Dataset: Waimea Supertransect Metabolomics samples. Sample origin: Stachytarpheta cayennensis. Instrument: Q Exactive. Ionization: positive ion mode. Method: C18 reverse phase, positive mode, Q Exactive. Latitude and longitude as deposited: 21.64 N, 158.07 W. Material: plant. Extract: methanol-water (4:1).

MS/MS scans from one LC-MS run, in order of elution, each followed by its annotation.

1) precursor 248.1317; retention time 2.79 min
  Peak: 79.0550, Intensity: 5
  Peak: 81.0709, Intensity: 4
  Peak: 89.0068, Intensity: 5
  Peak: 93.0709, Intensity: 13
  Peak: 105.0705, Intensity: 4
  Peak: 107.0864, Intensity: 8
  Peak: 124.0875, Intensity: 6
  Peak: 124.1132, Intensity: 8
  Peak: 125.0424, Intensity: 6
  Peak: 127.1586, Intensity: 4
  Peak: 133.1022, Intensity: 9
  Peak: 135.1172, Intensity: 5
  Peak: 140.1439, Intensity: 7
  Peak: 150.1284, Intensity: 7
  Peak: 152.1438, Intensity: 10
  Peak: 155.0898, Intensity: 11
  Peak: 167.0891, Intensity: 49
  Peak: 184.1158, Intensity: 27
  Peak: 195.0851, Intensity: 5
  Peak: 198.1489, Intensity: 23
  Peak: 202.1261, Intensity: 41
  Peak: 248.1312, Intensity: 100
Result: Ion C11H22NO3S+, likely [M+H]+ of C11H21NO3S; structure open. Class: Carboxylic acids and derivatives.

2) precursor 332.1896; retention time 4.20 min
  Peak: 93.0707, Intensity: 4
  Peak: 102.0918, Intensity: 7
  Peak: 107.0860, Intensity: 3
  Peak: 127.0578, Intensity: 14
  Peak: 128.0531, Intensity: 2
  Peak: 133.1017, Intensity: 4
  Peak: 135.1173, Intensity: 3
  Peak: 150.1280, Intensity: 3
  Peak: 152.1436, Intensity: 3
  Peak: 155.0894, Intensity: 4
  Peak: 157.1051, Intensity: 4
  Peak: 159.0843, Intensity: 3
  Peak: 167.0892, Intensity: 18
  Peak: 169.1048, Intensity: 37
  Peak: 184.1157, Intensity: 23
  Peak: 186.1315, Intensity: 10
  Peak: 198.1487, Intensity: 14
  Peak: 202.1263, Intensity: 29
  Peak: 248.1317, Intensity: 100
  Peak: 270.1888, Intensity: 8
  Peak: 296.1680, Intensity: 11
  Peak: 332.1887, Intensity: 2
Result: Ion C16H30NO4S+, likely [M+H]+ of C16H29NO4S; structure open.

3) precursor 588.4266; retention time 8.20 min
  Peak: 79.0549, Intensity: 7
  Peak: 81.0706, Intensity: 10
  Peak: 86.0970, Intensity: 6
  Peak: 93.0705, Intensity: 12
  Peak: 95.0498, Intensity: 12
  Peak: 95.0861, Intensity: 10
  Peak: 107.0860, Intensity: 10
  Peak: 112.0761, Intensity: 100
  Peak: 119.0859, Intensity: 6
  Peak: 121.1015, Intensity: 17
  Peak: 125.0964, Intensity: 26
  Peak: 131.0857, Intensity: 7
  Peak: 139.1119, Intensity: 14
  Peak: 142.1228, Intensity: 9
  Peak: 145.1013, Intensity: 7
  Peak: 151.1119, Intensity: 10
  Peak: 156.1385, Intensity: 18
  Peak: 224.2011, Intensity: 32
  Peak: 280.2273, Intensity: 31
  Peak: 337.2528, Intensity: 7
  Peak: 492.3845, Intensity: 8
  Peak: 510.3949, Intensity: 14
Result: Best ion formula, uncertain: C35H58NO6+.

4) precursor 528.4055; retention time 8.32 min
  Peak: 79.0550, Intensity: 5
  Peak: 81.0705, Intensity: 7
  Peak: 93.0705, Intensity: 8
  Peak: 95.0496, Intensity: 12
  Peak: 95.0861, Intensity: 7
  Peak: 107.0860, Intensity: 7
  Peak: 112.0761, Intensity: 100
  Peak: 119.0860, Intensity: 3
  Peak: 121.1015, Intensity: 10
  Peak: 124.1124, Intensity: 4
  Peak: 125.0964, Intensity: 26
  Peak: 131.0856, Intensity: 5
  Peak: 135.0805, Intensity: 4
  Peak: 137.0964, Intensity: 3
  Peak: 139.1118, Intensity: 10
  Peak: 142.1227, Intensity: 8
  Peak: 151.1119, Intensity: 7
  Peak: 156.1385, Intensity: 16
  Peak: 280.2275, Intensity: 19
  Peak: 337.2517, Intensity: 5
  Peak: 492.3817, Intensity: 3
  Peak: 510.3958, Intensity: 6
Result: Best ion formula, uncertain: C33H54NO4+.
